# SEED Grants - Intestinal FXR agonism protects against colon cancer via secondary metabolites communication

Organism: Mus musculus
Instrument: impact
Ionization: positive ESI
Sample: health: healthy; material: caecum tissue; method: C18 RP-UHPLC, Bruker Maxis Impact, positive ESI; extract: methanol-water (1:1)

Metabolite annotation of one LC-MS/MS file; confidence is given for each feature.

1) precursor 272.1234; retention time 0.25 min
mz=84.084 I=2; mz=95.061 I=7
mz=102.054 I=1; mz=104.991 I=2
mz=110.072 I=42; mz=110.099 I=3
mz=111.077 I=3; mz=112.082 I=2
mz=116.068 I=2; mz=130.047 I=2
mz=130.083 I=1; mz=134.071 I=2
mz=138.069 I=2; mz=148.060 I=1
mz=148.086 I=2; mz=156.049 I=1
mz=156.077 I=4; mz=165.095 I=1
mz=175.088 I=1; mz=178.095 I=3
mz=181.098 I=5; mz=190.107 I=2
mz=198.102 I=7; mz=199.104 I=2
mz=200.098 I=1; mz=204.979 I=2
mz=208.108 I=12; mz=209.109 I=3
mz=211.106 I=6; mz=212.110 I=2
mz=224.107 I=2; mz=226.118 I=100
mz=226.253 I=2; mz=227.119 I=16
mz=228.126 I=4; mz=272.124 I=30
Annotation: Ion C11H18N3O5+, likely [M+H]+ of C11H17N3O5; structure open. Likely class: Carboxylic acids and derivatives. (p = 0.97).
Peak formulas, by exact mass: 95.061 C5H7N2+ | 156.077 C6H10N3O2+ | 181.098 C9H13N2O2+ | 208.108 C10H14N3O2+ | 226.118 C10H16N3O3+ | 272.124 precursor
Ranked candidates for C11H17N3O5 [M+H]+: NC(Cc1cn(C2CC(O)C(CO)O2)cn1)C(=O)O (in silico) 0.12 | something else 0.88

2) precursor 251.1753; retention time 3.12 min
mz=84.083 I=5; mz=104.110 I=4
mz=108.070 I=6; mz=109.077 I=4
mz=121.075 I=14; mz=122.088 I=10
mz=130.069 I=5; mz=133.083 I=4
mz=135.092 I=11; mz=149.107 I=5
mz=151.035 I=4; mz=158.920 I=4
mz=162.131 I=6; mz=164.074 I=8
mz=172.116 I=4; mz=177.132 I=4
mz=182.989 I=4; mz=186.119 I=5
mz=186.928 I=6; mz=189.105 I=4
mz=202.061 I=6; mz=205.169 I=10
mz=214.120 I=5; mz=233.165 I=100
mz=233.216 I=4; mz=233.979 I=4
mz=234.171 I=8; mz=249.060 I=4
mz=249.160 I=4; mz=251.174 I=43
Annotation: Composition C14H23N2O2+; not identified further. (p = 0.98).
Peak formulas, by exact mass: 109.077 C6H9N2+ | 121.075 C7H9N2+ | 135.092 C8H11N2+ | 149.107 C9H13N2+ | 205.169 C13H21N2+ | 233.165 C14H21N2O+ | 251.174 precursor

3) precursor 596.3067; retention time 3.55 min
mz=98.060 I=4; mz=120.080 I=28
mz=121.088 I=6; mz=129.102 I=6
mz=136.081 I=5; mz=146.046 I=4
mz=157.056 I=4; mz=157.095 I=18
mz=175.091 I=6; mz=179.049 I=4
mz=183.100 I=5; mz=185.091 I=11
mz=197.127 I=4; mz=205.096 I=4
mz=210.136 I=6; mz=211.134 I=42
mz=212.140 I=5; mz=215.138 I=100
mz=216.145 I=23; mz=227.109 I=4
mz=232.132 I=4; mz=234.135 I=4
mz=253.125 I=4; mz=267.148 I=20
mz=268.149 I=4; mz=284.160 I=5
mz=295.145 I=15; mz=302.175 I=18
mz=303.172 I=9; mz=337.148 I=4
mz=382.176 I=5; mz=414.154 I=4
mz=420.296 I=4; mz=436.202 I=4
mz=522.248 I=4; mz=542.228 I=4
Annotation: Ion C31H42N5O7+, likely [M+H]+ of C31H41N5O7; structure open. Likely class: Polypeptides. (p = 0.95).
Peak formulas, by exact mass: 98.060 C5H8NO+ | 120.080 C8H10N+ | 129.102 C6H13N2O+ | 185.091 C6H11N5O2+• | 205.096 C11H13N2O2+ | 210.136 C9H16N5O+ | 216.145 C8H18N5O2+ | 267.148 C17H19N2O+ | 284.160 C13H22N3O4+ | 295.145 C18H19N2O2+ | 302.175 C18H24NO3+ | 382.176 C21H24N3O4+
Ranked candidates for C31H41N5O7 [M+H]+: CC(C)C(NC(=O)C1CCCN1C(=O)C(CO)NC(=O)C(Cc1ccccc1)NC(=O)C(N)Cc1ccccc1)C(=O)O (in silico) 0.21 | something else 0.79

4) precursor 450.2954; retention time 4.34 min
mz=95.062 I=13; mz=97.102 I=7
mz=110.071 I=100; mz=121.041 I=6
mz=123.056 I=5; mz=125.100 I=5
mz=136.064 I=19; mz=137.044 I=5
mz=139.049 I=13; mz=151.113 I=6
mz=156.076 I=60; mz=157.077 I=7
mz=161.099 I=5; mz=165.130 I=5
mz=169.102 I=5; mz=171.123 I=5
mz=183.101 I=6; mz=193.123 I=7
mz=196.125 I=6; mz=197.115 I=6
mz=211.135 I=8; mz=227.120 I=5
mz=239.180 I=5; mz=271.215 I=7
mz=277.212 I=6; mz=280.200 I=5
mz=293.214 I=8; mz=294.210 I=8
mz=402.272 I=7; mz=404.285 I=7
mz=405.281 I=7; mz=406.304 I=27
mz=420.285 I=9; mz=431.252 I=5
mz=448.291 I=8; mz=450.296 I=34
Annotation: Composition C24H40N3O5+; not identified further. Likely class: Carboxylic acids and derivatives. (p = 0.91).
Peak formulas, by exact mass: 110.071 C5H8N3+ | 123.056 C6H7N2O+ | 136.064 C7H8N2O+• | 137.044 C4H9O5+ | 169.102 C13H13+ | 183.101 C10H15O3+ | 239.180 C18H23+ | 277.212 C13H29N2O4+ | 420.285 C23H38N3O4+

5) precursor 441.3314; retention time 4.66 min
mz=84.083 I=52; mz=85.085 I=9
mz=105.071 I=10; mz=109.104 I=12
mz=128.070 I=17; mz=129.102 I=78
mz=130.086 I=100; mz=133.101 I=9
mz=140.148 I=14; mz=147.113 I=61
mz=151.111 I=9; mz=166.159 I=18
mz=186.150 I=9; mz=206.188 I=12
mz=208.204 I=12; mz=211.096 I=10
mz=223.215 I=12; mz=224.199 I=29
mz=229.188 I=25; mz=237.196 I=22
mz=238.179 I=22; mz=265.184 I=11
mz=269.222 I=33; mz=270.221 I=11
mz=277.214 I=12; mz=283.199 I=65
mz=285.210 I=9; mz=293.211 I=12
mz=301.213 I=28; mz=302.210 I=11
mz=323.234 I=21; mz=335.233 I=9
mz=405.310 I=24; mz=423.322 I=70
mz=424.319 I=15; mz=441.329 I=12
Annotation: Ion formula probably C24H45N2O5+. (p = 0.69).
Peak formulas, by exact mass: 128.070 C6H10NO2+ | 129.102 C6H13N2O+ | 130.086 C6H12NO2+ | 133.101 C10H13+ | 147.113 C6H15N2O2+ | 166.159 C11H20N+ | 211.096 C11H15O4+ | 237.196 C14H25N2O+ | 238.179 C14H24NO2+ | 269.222 C15H29N2O2+ | 293.211 C18H29O3+ | 301.213 C15H29N2O4+ | 405.310 C24H41N2O3+ | 423.322 C24H43N2O4+ | 441.329 precursor

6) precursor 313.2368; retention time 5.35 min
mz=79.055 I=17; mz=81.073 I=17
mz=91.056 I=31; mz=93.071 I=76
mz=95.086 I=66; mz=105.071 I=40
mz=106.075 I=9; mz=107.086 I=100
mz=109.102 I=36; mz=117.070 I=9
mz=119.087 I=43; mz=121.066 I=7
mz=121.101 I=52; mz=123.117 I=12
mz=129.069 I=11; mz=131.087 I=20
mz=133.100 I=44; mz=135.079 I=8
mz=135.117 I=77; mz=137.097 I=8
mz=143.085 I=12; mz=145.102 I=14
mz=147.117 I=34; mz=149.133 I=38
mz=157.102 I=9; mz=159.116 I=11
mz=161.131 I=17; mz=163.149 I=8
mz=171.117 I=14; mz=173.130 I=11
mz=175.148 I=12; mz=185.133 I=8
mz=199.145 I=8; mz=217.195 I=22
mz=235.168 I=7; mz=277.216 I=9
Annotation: Composition C18H33O4+; not identified further. Another ion of the same compound would help confirm this. (p = 0.98).
Peak formulas, by exact mass: 93.071 C7H9+ | 95.086 C7H11+ | 107.086 C8H11+ | 109.102 C8H13+ | 117.070 C9H9+ | 121.101 C9H13+ | 123.117 C9H15+ | 129.069 C10H9+ | 133.100 C10H13+ | 135.117 C10H15+ | 137.097 C9H13O+ | 143.085 C11H11+ | 145.102 C11H13+ | 147.117 C11H15+ | 149.133 C11H17+ | 157.102 C12H13+ | 159.116 C12H15+ | 163.149 C12H19+ | 171.117 C13H15+ | 217.195 C16H25+ | 277.216 C18H29O2+

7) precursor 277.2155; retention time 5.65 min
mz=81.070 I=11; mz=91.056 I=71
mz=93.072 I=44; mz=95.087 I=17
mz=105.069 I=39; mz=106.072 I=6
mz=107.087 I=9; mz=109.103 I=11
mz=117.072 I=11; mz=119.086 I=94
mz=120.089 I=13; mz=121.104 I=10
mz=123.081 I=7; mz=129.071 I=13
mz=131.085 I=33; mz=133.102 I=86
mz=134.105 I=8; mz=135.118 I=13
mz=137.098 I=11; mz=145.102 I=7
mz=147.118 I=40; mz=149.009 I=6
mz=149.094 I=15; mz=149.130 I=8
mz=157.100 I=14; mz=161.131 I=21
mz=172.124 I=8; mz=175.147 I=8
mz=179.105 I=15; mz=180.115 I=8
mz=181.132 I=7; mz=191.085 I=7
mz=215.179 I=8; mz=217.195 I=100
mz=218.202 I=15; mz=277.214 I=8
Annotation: Composition C18H29O2+; not identified further. (p = 0.99).
Peak formulas, by exact mass: 81.070 C6H9+ | 105.069 C8H9+ | 119.086 C9H11+ | 123.081 C8H11O+ | 131.085 C10H11+ | 133.102 C10H13+ | 145.102 C11H13+ | 215.179 C16H23+ | 217.195 C16H25+ | 277.214 precursor

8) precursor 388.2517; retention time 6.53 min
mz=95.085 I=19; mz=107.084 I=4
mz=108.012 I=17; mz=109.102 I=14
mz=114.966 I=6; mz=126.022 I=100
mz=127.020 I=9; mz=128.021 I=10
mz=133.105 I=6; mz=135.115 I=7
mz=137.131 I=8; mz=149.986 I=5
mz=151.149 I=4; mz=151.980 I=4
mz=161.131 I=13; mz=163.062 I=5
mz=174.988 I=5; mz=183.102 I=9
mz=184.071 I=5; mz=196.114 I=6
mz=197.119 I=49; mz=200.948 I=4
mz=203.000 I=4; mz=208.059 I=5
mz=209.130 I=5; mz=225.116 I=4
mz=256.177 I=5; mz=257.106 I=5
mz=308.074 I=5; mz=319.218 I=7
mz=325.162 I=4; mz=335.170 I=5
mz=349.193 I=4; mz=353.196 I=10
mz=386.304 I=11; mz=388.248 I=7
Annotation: Ion C20H38NO4S+, likely [M+H]+ of C20H37NO4S; structure open. (p = 0.95).
Peak formulas, by exact mass: 95.085 C7H11+ | 108.012 C2H6NO2S+ | 126.022 C2H8NO3S+ | 127.020 C6H7OS+ | 133.105 C7H17S+ | 149.986 C3H4NO4S+ | 151.149 C11H19+ | 183.102 C10H15O3+ | 225.116 C9H21O4S+ | 388.248 precursor

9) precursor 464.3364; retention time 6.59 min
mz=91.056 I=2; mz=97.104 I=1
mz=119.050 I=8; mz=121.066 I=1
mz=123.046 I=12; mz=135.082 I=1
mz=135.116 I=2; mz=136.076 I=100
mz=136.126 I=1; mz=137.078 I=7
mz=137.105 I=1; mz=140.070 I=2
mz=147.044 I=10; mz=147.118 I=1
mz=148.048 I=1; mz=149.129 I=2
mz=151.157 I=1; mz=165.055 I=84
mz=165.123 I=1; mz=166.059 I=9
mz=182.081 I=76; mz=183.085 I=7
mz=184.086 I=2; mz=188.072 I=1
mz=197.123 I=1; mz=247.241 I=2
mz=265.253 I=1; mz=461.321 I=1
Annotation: Composition C27H46NO5+; not identified further. Likely class: Carboxylic acids and derivatives. (p = 1.00).
Peak formulas, by exact mass: 119.050 C8H7O+ | 136.076 C8H10NO+ | 147.044 C9H7O2+ | 165.055 C9H9O3+ | 182.081 C9H12NO3+

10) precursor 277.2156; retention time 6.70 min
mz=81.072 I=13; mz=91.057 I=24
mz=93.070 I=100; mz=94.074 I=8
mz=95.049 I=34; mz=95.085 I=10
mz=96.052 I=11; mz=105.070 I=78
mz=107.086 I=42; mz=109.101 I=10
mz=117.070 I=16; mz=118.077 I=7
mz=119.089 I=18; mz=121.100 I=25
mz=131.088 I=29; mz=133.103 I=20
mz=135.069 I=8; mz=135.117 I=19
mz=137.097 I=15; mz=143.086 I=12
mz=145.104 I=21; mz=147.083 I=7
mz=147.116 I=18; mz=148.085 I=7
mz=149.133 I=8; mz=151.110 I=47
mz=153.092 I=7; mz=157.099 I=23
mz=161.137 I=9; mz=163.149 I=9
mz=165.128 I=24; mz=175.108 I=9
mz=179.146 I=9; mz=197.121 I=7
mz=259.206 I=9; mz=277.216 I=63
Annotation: Composition C18H29O2+; not identified further. (p = 1.00).
Peak formulas, by exact mass: 93.070 C7H9+ | 95.049 C6H7O+ | 95.085 C7H11+ | 105.070 C8H9+ | 107.086 C8H11+ | 109.101 C8H13+ | 117.070 C9H9+ | 135.117 C10H15+ | 137.097 C9H13O+ | 143.086 C11H11+ | 149.133 C11H17+ | 153.092 C9H13O2+ | 165.128 C11H17O+ | 259.206 C18H27O+ | 277.216 precursor
Ranked candidates for C18H28O2 [M+H]+: Bolandiol, CC12CCC3C4CCC(O)C=C4CCC3C1CCC2O 0.07 | 19-Nor-5-androstenediol, CC12CCC3C4CCC(O)CC4=CCC3C1CCC2O 0.07 | something else 0.86

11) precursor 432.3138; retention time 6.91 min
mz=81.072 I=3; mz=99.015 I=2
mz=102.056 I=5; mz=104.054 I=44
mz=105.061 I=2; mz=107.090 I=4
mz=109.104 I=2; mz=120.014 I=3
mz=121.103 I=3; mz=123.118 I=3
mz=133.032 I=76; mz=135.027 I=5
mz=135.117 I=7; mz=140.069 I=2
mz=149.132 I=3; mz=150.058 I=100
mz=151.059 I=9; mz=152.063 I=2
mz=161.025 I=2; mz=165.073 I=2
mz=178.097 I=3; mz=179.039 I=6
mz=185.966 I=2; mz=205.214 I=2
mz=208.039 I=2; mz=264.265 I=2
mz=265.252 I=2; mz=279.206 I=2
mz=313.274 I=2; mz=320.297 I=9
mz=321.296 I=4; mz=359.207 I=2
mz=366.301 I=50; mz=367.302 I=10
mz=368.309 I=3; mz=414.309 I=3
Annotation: Ion C23H46NO4S+, likely [M+H]+ of C23H45NO4S; structure open. Likely class: Carboxylic acids and derivatives. (p = 0.97).
Peak formulas, by exact mass: 102.056 C4H8NO2+ | 104.054 C4H10NS+ | 133.032 C5H9O2S+ | 135.117 C10H15+ | 150.058 C5H12NO2S+ | 366.301 C22H40NO3+
Ranked candidates for C23H45NO4S [M+H]+: CCCCCCC(O)CCCCCCCCCCC(=O)NC(CCSC)C(=O)O (in silico) 0.17 | something else 0.83
